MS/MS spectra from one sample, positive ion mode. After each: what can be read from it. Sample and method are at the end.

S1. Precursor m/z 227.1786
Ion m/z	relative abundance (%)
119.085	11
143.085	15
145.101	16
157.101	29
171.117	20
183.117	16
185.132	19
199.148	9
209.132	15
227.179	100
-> Ion formula C17H23+; adduct and structure open. It comes off at 6.2 min.
Peak formulas, by exact mass: m/z 119.085 C9H11+; m/z 143.085 C11H11+ (loss of C6H12); m/z 145.101 C11H13+ (loss of C6H10); m/z 157.101 C12H13+ (loss of C5H10); m/z 171.117 C13H15+ (loss of C4H8); m/z 183.117 C14H15+ (loss of C3H8); m/z 185.132 C14H17+ (loss of C3H6); m/z 199.148 C15H19+ (loss of C2H4); m/z 227.179 precursor

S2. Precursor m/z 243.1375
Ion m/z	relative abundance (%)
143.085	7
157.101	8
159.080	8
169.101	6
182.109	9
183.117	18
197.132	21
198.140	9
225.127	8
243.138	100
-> Ion formula C16H19O2+; adduct and structure open. It comes off at 5.8 min.
Peak formulas, by exact mass: m/z 143.085 C11H11+; m/z 157.101 C12H13+ (loss of C4H6O2); m/z 159.080 C11H11O+ (loss of C5H8O); m/z 169.101 C13H13+ (loss of C3H6O2); m/z 182.109 C14H14+•; m/z 183.117 C14H15+ (loss of C2H4O2); m/z 197.132 C15H17+ (loss of CH2O2); m/z 198.140 C15H18+•; m/z 225.127 C16H17O+ (loss of H2O); m/z 243.138 precursor

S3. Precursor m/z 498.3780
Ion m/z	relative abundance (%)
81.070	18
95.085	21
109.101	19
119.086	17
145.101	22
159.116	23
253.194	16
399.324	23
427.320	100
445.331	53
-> Ion C28H52NO6+, likely [M+NH4]+ of C28H48O6; structure open. Likely class: Steroids and steroid derivatives. It comes off at 6.7 min.
Peak formulas, by exact mass: m/z 81.070 C6H9+; m/z 95.085 C7H11+; m/z 109.101 C8H13+; m/z 119.086 C9H11+; m/z 145.101 C11H13+; m/z 159.116 C12H15+; m/z 253.194 C19H25+; m/z 427.320 C28H43O3+ (loss of H9NO3); m/z 445.331 C28H45O4+ (loss of 2 H2O + NH3)
Possible structures for C28H48O6 [M+NH4]+ (probability): CC(C)C(CCC(C)C1CCC2C3C(O)CC4CC(O)C(O)CC4(C)C3CC(O)C12C)C(=O)O 8%; CC(CCC(C)(O)C(C)C(=O)O)C1CCC2C3C(O)CC4CC(O)CCC4(C)C3CC(O)C12C 6%; not listed 86%

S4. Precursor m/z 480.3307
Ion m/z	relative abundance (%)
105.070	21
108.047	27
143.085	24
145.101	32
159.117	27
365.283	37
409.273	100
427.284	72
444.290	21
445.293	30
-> Best ion formula, uncertain: C27H46NO6+. Likely class: Steroids and steroid derivatives. It comes off at 6.0 min.
Peak formulas, by exact mass: m/z 105.070 C8H9+; m/z 143.085 C11H11+; m/z 145.101 C11H13+; m/z 159.117 C12H15+; m/z 365.283 C26H37O+; m/z 409.273 C27H37O3+ (loss of H9NO3); m/z 427.284 C27H39O4+ (loss of 2 H2O + NH3); m/z 445.293 C27H41O5+ (loss of H2O + NH3)

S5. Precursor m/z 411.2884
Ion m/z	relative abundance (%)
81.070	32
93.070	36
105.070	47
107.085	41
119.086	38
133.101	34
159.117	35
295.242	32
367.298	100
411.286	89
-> Ion formula C27H39O3+; adduct and structure open. It comes off at 6.4 min.
Peak formulas, by exact mass: m/z 81.070 C6H9+; m/z 93.070 C7H9+; m/z 105.070 C8H9+; m/z 107.085 C8H11+; m/z 119.086 C9H11+; m/z 133.101 C10H13+; m/z 159.117 C12H15+; m/z 295.242 C22H31+; m/z 367.298 C26H39O+ (loss of CO2); m/z 411.286 precursor

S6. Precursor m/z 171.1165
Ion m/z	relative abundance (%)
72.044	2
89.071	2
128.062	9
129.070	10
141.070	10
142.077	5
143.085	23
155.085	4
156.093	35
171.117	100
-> Ion formula C13H15+; adduct and structure open. Possibly an in-source product of S1. It comes off at 6.1 min.
Peak formulas, by exact mass: m/z 128.062 C10H8+•; m/z 129.070 C10H9+ (loss of C3H6); m/z 141.070 C11H9+ (loss of C2H6); m/z 142.077 C11H10+•; m/z 143.085 C11H11+ (loss of C2H4); m/z 155.085 C12H11+ (loss of CH4); m/z 156.093 C12H12+•; m/z 171.117 precursor

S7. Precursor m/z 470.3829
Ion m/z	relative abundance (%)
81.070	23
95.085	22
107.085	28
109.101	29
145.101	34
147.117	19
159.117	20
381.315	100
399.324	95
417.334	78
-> Level 3: related to the [M+NH4]+ ion of trihydroxycholestanoic acid, CC(CCCC(C)C1CCC2C3C(O)CC4CC(O)CCC4(C)C3CC(O)C12C)C(=O)O, with +H2 (+2.0157 Da). Ion C27H52NO5+, neutral C27H48O5. Treat the relationship as a lead only. It comes off at 6.5 min.
Peak formulas, by exact mass: m/z 81.070 C6H9+; m/z 95.085 C7H11+; m/z 107.085 C8H11+; m/z 109.101 C8H13+; m/z 145.101 C11H13+; m/z 147.117 C11H15+; m/z 159.117 C12H15+; m/z 381.315 C27H41O+ (loss of H11NO4); m/z 399.324 C27H43O2+ (loss of H9NO3); m/z 417.334 C27H45O3+ (loss of 2 H2O + NH3)

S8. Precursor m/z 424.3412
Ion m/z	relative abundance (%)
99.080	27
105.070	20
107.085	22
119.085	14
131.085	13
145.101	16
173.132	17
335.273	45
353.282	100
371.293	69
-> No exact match. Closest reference: trihydroxycholestanoic acid, CC(CCCC(C)C1CCC2C3C(O)CC4CC(O)CCC4(C)C3CC(O)C12C)C(=O)O ([M+NH4]+ 468.3684), shifted by -44.0262 (-C2H4O). Formula C25H42O4, [M+NH4]+. The scaffold is a hypothesis. It comes off at 6.7 min.
Peak formulas, by exact mass: m/z 105.070 C8H9+; m/z 107.085 C8H11+; m/z 119.085 C9H11+; m/z 131.085 C10H11+; m/z 145.101 C11H13+; m/z 173.132 C13H17+; m/z 335.273 C25H35+ (loss of H11NO4); m/z 353.282 C25H37O+ (loss of H9NO3); m/z 371.293 C25H39O2+ (loss of 2 H2O + NH3)

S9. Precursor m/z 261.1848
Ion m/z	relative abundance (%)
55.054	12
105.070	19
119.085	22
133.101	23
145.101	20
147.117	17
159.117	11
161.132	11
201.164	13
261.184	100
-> Ion formula C17H25O2+; adduct and structure open. It comes off at 6.2 min.
Peak formulas, by exact mass: m/z 55.054 C4H7+; m/z 105.070 C8H9+; m/z 119.085 C9H11+; m/z 133.101 C10H13+; m/z 145.101 C11H13+; m/z 147.117 C11H15+; m/z 159.117 C12H15+; m/z 161.132 C12H17+; m/z 201.164 C15H21+ (loss of C2H4O2); m/z 261.184 precursor

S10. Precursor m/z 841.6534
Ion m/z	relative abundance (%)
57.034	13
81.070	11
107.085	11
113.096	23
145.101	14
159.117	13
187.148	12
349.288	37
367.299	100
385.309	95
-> Ion formula C52H89O8+; adduct and structure open. It comes off at 7.1 min.
Peak formulas, by exact mass: m/z 57.034 C3H5O+; m/z 81.070 C6H9+; m/z 107.085 C8H11+; m/z 113.096 C7H13O+; m/z 145.101 C11H13+; m/z 159.117 C12H15+; m/z 187.148 C14H19+; m/z 349.288 C26H37+; m/z 367.299 C26H39O+; m/z 385.309 C26H41O2+
Possible structures for C26H44O4 [2M+H]+ (probability): CCC(=O)CCC(C)C1CCC2C3C(O)CC4CC(O)CCC4(C)C3CC(O)C12C 30%; CC(=O)CCC(C)C1CCC2C3C(O)CC4(C)CC(O)CCC4(C)C3CC(O)C12C 5%; CCC(=O)CCC(C)C1CCC2C3CC(O)C4CC(O)CCC4(C)C3CC(O)C12C 3%; not listed 62%

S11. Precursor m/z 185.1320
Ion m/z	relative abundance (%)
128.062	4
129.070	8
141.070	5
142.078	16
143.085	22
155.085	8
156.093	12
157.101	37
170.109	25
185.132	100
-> Ion formula C14H17+; adduct and structure open. It comes off at 6.1 min.
Peak formulas, by exact mass: m/z 128.062 C10H8+•; m/z 129.070 C10H9+ (loss of C4H8); m/z 141.070 C11H9+ (loss of C3H8); m/z 142.078 C11H10+•; m/z 143.085 C11H11+ (loss of C3H6); m/z 155.085 C12H11+ (loss of C2H6); m/z 156.093 C12H12+•; m/z 157.101 C12H13+ (loss of C2H4); m/z 170.109 C13H14+•; m/z 185.132 precursor

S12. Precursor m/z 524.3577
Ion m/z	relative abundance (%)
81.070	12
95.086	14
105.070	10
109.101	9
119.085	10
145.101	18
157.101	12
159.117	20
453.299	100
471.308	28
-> Best ion formula, uncertain: C29H50NO7+. Likely class: Steroids and steroid derivatives. It comes off at 6.3 min.
Peak formulas, by exact mass: m/z 81.070 C6H9+; m/z 95.086 C7H11+; m/z 105.070 C8H9+; m/z 109.101 C8H13+; m/z 119.085 C9H11+; m/z 145.101 C11H13+; m/z 157.101 C12H13+; m/z 159.117 C12H15+; m/z 453.299 C29H41O4+ (loss of H9NO3)

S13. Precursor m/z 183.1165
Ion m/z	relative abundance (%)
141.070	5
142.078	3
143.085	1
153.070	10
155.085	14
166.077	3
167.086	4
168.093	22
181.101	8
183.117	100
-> Ion formula C14H15+; adduct and structure open. It comes off at 6.2 min.
Peak formulas, by exact mass: m/z 141.070 C11H9+ (loss of C3H6); m/z 142.078 C11H10+•; m/z 143.085 C11H11+ (loss of C3H4); m/z 153.070 C12H9+ (loss of C2H6); m/z 155.085 C12H11+ (loss of C2H4); m/z 167.086 C13H11+ (loss of CH4); m/z 168.093 C13H12+•; m/z 183.117 precursor

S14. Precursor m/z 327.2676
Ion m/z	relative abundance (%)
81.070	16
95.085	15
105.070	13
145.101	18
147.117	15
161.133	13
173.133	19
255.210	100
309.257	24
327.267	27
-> Ion formula C23H35O+; adduct and structure open. Likely class: Steroids and steroid derivatives. It comes off at 6.9 min.
Peak formulas, by exact mass: m/z 81.070 C6H9+; m/z 95.085 C7H11+; m/z 105.070 C8H9+; m/z 145.101 C11H13+; m/z 147.117 C11H15+; m/z 161.133 C12H17+; m/z 173.133 C13H17+; m/z 255.210 C19H27+ (loss of C4H8O); m/z 309.257 C23H33+ (loss of H2O); m/z 327.267 precursor

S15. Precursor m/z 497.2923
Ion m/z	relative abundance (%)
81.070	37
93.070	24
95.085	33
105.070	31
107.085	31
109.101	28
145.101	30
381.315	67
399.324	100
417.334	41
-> [M+H-2H2O]+ of C27H48O8S: 5b-Cyprinol sulfate, CC(CCCC(CO)COS(=O)(=O)O)C1CCC2C3C(O)CC4CC(O)CCC4(C)C3CC(O)C12C, or an isomer much like it. Likely class: Steroids and steroid derivatives. It comes off at 6.5 min.
Peak formulas, by exact mass: m/z 81.070 C6H9+; m/z 93.070 C7H9+; m/z 95.085 C7H11+; m/z 105.070 C8H9+; m/z 107.085 C8H11+; m/z 109.101 C8H13+; m/z 145.101 C11H13+; m/z 399.324 C27H43O2+ (loss of H2O4S)
Possible structures for C27H48O8S [M+H-2H2O]+ (probability): CC(CCCC(C)(O)COS(=O)(=O)O)C1CCC2C3C(O)CC4CC(O)CCC4(C)C3CC(O)C12C 7%; 5b-Cyprinol sulfate, CC(CCCC(CO)COS(=O)(=O)O)C1CCC2C3C(O)CC4CC(O)CCC4(C)C3CC(O)C12C 7%; not listed 86%

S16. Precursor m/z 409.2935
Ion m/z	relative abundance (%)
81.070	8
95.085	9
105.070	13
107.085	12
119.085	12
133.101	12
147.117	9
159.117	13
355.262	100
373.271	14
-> [M+H]+ of C24H40O5: Cygnocholic acid, CC(CCC(=O)O)C1CC(O)C2C3C(O)CC4CC(O)CCC4(C)C3CCC12C, or an isomer much like it. Likely class: Steroids and steroid derivatives. It comes off at 6.2 min.
Peak formulas, by exact mass: m/z 81.070 C6H9+; m/z 95.085 C7H11+; m/z 105.070 C8H9+; m/z 107.085 C8H11+; m/z 119.085 C9H11+; m/z 133.101 C10H13+; m/z 147.117 C11H15+; m/z 159.117 C12H15+; m/z 355.262 C24H35O2+ (loss of 3 H2O)
Possible structures for C24H40O5 [M+H]+ (probability): cholic acid, CC(CCC(=O)O)C1CCC2C3C(O)CC4CC(O)CCC4(C)C3CC(O)C12C 20%; 1,3,12-Trihydroxycholan-24-oic acid, CC(CCC(=O)O)C1CCC2C3CCC4CC(O)CC(O)C4(C)C3CC(O)C12C 8%; 3alpha,11beta,12beta-Trihydroxy-5beta-cholan-24-oic Acid, CC(CCC(=O)O)C1CCC2C3CCC4CC(O)CCC4(C)C3C(O)C(O)C12C 8%; Cygnocholic acid, CC(CCC(=O)O)C1CC(O)C2C3C(O)CC4CC(O)CCC4(C)C3CCC12C 7%; 1beta,3alpha,7alpha-Trihydroxy-5beta-cholan-24-oic Acid, CC(CCC(=O)O)C1CCC2C3C(O)CC4CC(O)CC(O)C4(C)C3CCC12C 7%; not listed 50%

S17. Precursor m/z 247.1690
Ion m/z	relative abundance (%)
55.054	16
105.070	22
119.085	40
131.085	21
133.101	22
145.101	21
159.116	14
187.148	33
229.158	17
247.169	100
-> Ion formula C16H23O2+; adduct and structure open. It comes off at 6.2 min.
Peak formulas, by exact mass: m/z 55.054 C4H7+; m/z 105.070 C8H9+; m/z 119.085 C9H11+; m/z 131.085 C10H11+; m/z 133.101 C10H13+; m/z 145.101 C11H13+; m/z 159.116 C12H15+ (loss of C4H8O2); m/z 187.148 C14H19+ (loss of C2H4O2); m/z 229.158 C16H21O+ (loss of H2O); m/z 247.169 precursor

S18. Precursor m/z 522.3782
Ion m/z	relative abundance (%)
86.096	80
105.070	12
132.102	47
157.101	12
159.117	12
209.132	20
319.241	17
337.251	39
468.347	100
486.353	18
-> [M+H]+ of C30H51NO6: Leucocholic acid, CC(C)CC(NC(=O)CCC(C)C1CCC2C3C(O)CC4CC(O)CCC4(C)C3CC(O)C12C)C(=O)O, or an isomer much like it. Likely class: Steroids and steroid derivatives. It comes off at 6.4 min.
Peak formulas, by exact mass: m/z 86.096 C5H12N+; m/z 105.070 C8H9+; m/z 132.102 C6H14NO2+; m/z 157.101 C12H13+; m/z 159.117 C12H15+; m/z 209.132 C16H17+; m/z 468.347 C30H46NO3+ (loss of 3 H2O)

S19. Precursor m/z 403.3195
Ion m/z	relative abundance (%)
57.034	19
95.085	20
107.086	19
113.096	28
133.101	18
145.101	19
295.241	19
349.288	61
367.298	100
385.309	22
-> Ion formula C26H43O3+; adduct and structure open. Likely class: Steroids and steroid derivatives. It comes off at 7.1 min.
Peak formulas, by exact mass: m/z 57.034 C3H5O+; m/z 95.085 C7H11+; m/z 107.086 C8H11+; m/z 113.096 C7H13O+; m/z 133.101 C10H13+; m/z 145.101 C11H13+; m/z 349.288 C26H37+ (loss of 3 H2O); m/z 367.298 C26H39O+ (loss of 2 H2O); m/z 385.309 C26H41O2+ (loss of H2O)

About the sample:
Organism: Mus musculus
MS platform: Q Exactive
Material: gallbladder
Extract: 70% methanol
Dataset: BAAT knockout mouse metabolome
Tags: Mouse, bile acid, BAAT
